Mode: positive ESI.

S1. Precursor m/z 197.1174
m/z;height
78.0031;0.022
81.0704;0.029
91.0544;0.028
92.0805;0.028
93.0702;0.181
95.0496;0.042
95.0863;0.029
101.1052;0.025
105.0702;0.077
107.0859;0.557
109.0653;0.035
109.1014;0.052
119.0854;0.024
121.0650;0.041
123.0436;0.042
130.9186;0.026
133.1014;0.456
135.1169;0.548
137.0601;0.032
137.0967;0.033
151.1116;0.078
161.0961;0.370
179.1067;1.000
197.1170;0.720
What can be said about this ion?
[M+H]+, C11H16O3, CC1(C)CC(O)CC2(C)OC(=O)C=C12, Loliolide [level 2]. Belongs to Organoheterocyclic compounds > Benzofurans. RT 247 s.
Peak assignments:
- m/z 197.1170 C11H17O3+ (precursor)
- m/z 179.1067 C11H15O2+ (loss of H2O)
- m/z 161.0961 C11H13O+ (loss of 2 H2O)
- m/z 151.1116 C10H15O+ (loss of CH2O2)
- m/z 137.0967 C9H13O+ (loss of C2H4O2)
- m/z 137.0601 C8H9O2+ (loss of C3H8O)
- m/z 135.1169 C10H15+ (loss of CH2O3)
- m/z 133.1014 C10H13+ (loss of CH2O2 + H2O)
- m/z 123.0436 C7H7O2+ (loss of C4H10O)
- m/z 121.0650 C8H9O+ (loss of C3H8O2)
- m/z 119.0854 C9H11+ (loss of C2H6O3)
- m/z 109.1014 C8H13+ (loss of C3H4O3)
- m/z 109.0653 C7H9O+ (loss of C4H8O2)
- m/z 107.0859 C8H11+ (loss of C3H6O3)
- m/z 105.0702 C8H9+ (loss of C3H8O3)
- m/z 95.0863 C7H11+
- m/z 95.0496 C6H7O+
- m/z 93.0702 C7H9+
- m/z 91.0544 C7H7+
- m/z 81.0704 C6H9+

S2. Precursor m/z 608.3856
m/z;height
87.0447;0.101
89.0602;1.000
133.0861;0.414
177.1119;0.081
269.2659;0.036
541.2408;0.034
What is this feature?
HO-PEG13-OH, OCCOCCOCCOCCOCCOCCOCCOCCOCCOCCOCCOCCOCCO; C26H54O14, [M+NH4]+. No standard was run. Class: Organooxygen compounds. RT 254 s.
Peak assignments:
- m/z 177.1119 C8H17O4+
- m/z 133.0861 C6H13O3+
- m/z 89.0602 C4H9O2+
- m/z 87.0447 C4H7O2+
Possible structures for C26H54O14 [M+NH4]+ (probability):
- 0.97 HO-PEG13-OH, OCCOCCOCCOCCOCCOCCOCCOCCOCCOCCOCCOCCOCCO
- 0.03 other

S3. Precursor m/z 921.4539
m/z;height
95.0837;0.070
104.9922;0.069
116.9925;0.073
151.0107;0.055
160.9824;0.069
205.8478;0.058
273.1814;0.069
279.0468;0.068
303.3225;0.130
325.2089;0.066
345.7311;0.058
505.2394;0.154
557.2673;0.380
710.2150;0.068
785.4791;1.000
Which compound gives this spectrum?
Not annotated. RT 742 s.

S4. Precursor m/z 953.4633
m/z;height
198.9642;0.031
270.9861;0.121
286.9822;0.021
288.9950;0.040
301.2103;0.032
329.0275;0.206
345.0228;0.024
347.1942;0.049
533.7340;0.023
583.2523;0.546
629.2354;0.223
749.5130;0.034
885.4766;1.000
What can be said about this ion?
No annotation. RT 752 s.

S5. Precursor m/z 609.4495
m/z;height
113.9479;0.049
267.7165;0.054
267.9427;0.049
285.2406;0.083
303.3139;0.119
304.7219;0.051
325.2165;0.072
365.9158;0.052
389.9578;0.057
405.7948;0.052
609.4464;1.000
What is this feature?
Unassigned. RT 770 s.

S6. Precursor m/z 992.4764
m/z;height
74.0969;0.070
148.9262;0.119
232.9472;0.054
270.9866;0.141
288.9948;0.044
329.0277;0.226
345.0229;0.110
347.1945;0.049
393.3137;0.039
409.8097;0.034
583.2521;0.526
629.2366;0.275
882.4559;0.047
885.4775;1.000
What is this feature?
No confident match or formula. RT 770 s.

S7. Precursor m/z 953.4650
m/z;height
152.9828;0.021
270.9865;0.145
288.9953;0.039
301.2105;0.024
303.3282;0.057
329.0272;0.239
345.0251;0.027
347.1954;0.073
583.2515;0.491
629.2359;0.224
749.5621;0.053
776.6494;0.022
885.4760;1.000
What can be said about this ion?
Not annotated. RT 792 s.

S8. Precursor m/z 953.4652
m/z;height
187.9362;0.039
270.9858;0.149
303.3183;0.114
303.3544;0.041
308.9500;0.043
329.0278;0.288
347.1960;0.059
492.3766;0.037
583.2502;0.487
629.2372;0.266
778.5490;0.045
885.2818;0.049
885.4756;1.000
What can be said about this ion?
Unassigned. RT 805 s.

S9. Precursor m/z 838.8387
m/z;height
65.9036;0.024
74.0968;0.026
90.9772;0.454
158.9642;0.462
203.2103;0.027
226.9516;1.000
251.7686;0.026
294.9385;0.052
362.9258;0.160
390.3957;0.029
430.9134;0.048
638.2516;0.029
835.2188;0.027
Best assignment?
No annotation. RT 812 s.

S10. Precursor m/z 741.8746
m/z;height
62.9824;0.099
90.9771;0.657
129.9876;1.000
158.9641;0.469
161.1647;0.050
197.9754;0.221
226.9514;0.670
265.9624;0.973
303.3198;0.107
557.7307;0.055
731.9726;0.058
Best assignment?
Not annotated. RT 817 s.

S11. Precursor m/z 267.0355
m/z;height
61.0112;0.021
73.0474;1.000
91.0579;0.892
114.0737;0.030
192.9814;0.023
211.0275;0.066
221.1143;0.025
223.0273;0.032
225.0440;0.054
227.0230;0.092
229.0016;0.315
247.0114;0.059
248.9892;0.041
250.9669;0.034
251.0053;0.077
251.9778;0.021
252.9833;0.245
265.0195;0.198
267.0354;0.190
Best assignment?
Not annotated. RT 852 s.

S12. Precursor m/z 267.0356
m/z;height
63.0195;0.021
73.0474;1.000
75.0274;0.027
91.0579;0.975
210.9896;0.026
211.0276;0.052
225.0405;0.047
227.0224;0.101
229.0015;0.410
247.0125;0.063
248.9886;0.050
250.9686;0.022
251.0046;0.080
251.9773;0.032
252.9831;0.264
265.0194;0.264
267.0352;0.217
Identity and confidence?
No annotation. RT 862 s.

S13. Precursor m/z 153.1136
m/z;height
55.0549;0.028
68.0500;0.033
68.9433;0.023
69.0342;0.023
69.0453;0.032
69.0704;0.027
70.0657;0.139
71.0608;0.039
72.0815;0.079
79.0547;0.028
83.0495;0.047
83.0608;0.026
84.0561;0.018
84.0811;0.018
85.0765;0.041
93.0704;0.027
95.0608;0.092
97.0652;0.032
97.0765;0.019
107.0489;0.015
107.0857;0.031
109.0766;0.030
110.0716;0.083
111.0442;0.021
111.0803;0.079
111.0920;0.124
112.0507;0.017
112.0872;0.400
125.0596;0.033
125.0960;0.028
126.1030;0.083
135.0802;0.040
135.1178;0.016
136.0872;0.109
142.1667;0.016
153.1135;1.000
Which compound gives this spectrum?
The ion is C7H13N4+. RT 869 s.
Peak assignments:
- m/z 153.1135 C7H13N4+ (precursor)
- m/z 136.0872 C7H10N3+ (loss of NH3)
- m/z 135.0802 C7H9N3+•
- m/z 126.1030 C6H12N3+ (loss of HCN)
- m/z 112.0872 C5H10N3+ (loss of C2H3N)
- m/z 111.0920 C6H11N2+ (loss of CH2N2)
- m/z 110.0716 C5H8N3+ (loss of C2H5N)
- m/z 109.0766 C6H9N2+ (loss of CH4N2)
- m/z 97.0765 C5H9N2+ (loss of C2H4N2)
- m/z 95.0608 C5H7N2+ (loss of C2H6N2)
- m/z 85.0765 C4H9N2+ (loss of C3H4N2)
- m/z 84.0811 C5H10N+ (loss of C2H3N3)
- m/z 84.0561 C3H6N3+ (loss of C4H7N)
- m/z 83.0608 C4H7N2+ (loss of C3H6N2)
- m/z 72.0815 C4H10N+ (loss of C3H3N3)
- m/z 71.0608 C3H7N2+ (loss of C4H6N2)
- m/z 70.0657 C4H8N+ (loss of C3H5N3)
- m/z 69.0704 C5H9+ (loss of C2H4N4)
- m/z 69.0453 C3H5N2+ (loss of C4H8N2)
- m/z 68.0500 C4H6N+ (loss of C3H7N3)
- m/z 55.0549 C4H7+ (loss of C3H6N4)

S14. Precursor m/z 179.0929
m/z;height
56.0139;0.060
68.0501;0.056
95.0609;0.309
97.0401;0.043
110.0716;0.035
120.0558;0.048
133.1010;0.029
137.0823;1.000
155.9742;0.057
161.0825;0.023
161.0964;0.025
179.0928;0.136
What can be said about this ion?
The ion is C8H11N4O+. RT 875 s.
Peak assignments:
- m/z 179.0928 C8H11N4O+ (precursor)
- m/z 137.0823 C6H9N4+ (loss of C2H2O)
- m/z 120.0558 C6H6N3+ (loss of C2H5NO)
- m/z 97.0401 C4H5N2O+ (loss of C4H6N2)
- m/z 95.0609 C5H7N2+ (loss of C3H4N2O)
- m/z 68.0501 C4H6N+
- m/z 56.0139 C2H2NO+

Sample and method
Organism: Alaria esculenta
Instrument: Q Exactive HF
Preparation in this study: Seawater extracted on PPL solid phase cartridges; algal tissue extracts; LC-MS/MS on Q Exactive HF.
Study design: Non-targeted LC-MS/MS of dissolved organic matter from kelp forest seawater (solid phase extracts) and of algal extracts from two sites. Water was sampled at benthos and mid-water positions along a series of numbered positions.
Material: algal tissue extract
Setting: kelp forest site 2
Data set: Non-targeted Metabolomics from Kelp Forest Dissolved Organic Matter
